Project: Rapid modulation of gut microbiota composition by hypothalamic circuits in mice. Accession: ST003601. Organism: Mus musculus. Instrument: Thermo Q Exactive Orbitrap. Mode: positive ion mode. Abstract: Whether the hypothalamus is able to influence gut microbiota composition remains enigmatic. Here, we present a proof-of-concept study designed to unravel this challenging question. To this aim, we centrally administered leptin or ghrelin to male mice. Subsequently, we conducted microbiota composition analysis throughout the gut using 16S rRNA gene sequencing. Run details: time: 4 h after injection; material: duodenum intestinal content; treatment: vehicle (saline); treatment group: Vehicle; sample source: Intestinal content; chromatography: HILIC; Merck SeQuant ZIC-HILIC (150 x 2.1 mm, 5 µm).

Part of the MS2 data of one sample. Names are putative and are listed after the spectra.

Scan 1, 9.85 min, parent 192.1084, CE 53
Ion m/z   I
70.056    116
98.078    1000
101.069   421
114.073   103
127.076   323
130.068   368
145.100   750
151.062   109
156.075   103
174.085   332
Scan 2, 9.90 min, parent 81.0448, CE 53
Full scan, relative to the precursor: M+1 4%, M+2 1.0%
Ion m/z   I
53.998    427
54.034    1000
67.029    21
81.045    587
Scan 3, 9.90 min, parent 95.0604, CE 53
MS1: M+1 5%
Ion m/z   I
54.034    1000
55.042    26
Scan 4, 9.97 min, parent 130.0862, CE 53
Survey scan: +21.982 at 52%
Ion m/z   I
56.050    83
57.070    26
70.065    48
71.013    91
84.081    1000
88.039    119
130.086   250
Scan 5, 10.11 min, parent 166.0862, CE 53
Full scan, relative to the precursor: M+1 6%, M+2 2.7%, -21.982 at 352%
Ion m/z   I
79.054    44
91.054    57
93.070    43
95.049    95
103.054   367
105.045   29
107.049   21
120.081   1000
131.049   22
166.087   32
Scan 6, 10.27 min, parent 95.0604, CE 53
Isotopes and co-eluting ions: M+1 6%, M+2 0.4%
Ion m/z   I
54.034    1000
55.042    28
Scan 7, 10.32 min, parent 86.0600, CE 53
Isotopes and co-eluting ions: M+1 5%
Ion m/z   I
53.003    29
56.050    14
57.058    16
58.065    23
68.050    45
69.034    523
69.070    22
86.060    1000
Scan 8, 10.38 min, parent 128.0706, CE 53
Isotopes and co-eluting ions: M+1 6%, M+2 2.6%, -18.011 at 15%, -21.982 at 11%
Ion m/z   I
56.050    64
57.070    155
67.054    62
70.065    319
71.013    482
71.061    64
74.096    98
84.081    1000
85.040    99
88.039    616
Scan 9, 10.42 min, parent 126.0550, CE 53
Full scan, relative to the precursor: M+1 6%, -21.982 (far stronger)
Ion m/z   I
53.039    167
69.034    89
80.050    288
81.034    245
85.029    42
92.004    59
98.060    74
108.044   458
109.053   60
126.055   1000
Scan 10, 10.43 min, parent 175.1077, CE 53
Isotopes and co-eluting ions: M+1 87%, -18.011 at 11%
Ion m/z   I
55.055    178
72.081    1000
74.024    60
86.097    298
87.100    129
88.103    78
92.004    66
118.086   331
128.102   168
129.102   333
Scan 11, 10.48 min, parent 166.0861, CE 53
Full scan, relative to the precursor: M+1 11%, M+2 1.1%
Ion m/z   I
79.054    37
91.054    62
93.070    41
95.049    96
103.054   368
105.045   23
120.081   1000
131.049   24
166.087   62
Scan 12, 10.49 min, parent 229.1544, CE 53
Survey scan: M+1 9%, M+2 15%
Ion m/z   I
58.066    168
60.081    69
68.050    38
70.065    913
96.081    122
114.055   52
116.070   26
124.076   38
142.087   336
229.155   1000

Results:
1 (192.1084): No annotation.
2 (81.0448): Likely formula C4H4N2 ([M+H]+, ion C4H5N2+). (p = 0.90).
Peaks:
  m/z 54.034 C3H4N+ (HCN lost)
  m/z 81.045 C4H5N2+ (precursor)
Chance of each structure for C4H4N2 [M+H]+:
  Pyrimidine, c1cncnc1: 0.30
  Pyrazine, c1cnccn1: 0.17
  Succinonitrile, N#CCCC#N: 0.09
  Pyridazine, c1ccnnc1: 0.08
  cyclobut-3-ene-1,2-diimine, N=c1ccc1=N: 0.06
  other: 0.30
3 (95.0604): Ion formula C5H7N2+; adduct and structure open.
Peaks:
  m/z 54.034 C3H4N+ (C2H3N lost)
4 (130.0862): Likely formula C6H11NO2 ([M+H]+, ion C6H12NO2+).
Peaks:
  m/z 56.050 C3H6N+ (C3H6O2 lost)
  m/z 70.065 C4H8N+ (C2H4O2 lost)
  m/z 71.013 C3H3O2+ (C3H9N lost)
  m/z 84.081 C5H10N+ (CH2O2 lost)
  m/z 88.039 C3H6NO2+ (C3H6 lost)
  m/z 130.086 C6H12NO2+ (precursor)
Chance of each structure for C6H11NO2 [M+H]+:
  Pipecolic acid, O=C(O)C1CCCCN1: 0.37
  cycloleucine, NC1(C(=O)O)CCCC1: 0.04
  N-Methyl-L-proline, CN1CCCC1C(=O)O: 0.04
  other: 0.55
5 (166.0862): C9H11NO2, seen as [M+H]+; assigned to Phenylalanine, NC(Cc1ccccc1)C(=O)O. (p = 0.96).
Peaks:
  m/z 79.054 C6H7+ (*c1ccccc1)
  m/z 91.054 C7H7+ benzyl/tropylium
  m/z 93.070 C7H9+ (*Cc1ccccc1)
  m/z 95.049 C6H7O+ (C3H5NO lost)
  m/z 103.054 C8H7+ (CH5NO2 lost)
  m/z 120.081 C8H10N+ phenylalanine immonium
  m/z 166.087 C9H12NO2+ (precursor)
Chance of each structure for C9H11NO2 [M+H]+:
  Phenylalanine, NC(Cc1ccccc1)C(=O)O: 0.96
  other: 0.04
6 (95.0604): Ion formula C5H7N2+; adduct and structure open. May be an in-source fragment.
Peaks:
  m/z 54.034 C3H4N+ (C2H3N lost)
7 (86.0600): Ion formula C4H8NO+; adduct and structure open.
Peaks:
  m/z 58.065 C3H8N+ (CO lost)
  m/z 68.050 C4H6N+ (H2O lost)
  m/z 69.034 C4H5O+ (NH3 lost)
  m/z 86.060 C4H8NO+ (precursor)
8 (128.0706): Tentative composition C6H10NO2+.
Peaks:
  m/z 56.050 C3H6N+ (C3H4O2 lost)
  m/z 57.070 C4H9+ (C2HNO2 lost)
  m/z 67.054 C5H7+ (CH3NO2 lost)
  m/z 70.065 C4H8N+ (C2H2O2 lost)
  m/z 71.013 C3H3O2+ (C3H7N lost)
  m/z 84.081 C5H10N+ (CO2 lost)
  m/z 88.039 C3H6NO2+ (C3H4 lost)
9 (126.0550): Likely formula C6H7NO2 ([M+H]+, ion C6H8NO2+). (p = 0.96).
Peaks:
  m/z 53.039 C4H5+ (C2H3NO2 lost)
  m/z 69.034 C4H5O+ (C2H3NO lost)
  m/z 80.050 C5H6N+ (CH2O2 lost)
  m/z 81.034 C5H5O+ (CH3NO lost)
  m/z 85.029 C4H5O2+ (C2H3N lost)
  m/z 98.060 C5H8NO+ (CO lost)
  m/z 108.044 C6H6NO+ (H2O lost)
  m/z 109.053 C6H7NO+•
  m/z 126.055 C6H8NO2+ (precursor)
Chance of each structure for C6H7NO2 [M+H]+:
  4-Aminocatechol, Nc1ccc(O)c(O)c1: 0.06
  3-aminobenzene-1,2-diol, Nc1cccc(O)c1O: 0.04
  other: 0.90
10 (175.1077): No confident match or formula.
11 (166.0861): C9H11NO2, seen as [M+H]+. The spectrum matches Phenylalanine, NC(Cc1ccccc1)C(=O)O (MSI level 2).
Peaks:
  m/z 79.054 C6H7+ (*c1ccccc1)
  m/z 91.054 C7H7+ benzyl/tropylium
  m/z 93.070 C7H9+ (*Cc1ccccc1)
  m/z 95.049 C6H7O+ (C3H5NO lost)
  m/z 103.054 C8H7+ (CH5NO2 lost)
  m/z 120.081 C8H10N+ phenylalanine immonium
  m/z 166.087 C9H12NO2+ (precursor)
12 (229.1544): Ion formula C11H21N2O3+; adduct and structure open. Class: Carboxylic acids and derivatives.
Peaks:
  m/z 58.066 C3H8N+ (C8H13NO3 lost)
  m/z 60.081 C3H10N+ (C8H11NO3 lost)
  m/z 68.050 C4H6N+ (C7H15NO3 lost)
  m/z 70.065 C4H8N+ (C7H13NO3 lost)
  m/z 96.081 C6H10N+ (C5H11NO3 lost)
  m/z 114.055 C5H8NO2+ (C6H13NO lost)
  m/z 124.076 C7H10NO+ (C4H11NO2 lost)
  m/z 142.087 C7H12NO2+ (C4H9NO lost)
  m/z 229.155 C11H21N2O3+ (precursor)
Chance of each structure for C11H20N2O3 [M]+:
  Tmap, CC(C(=O)N1CCCC1C(=O)[O-])[N+](C)(C)C: 0.30
  other: 0.70
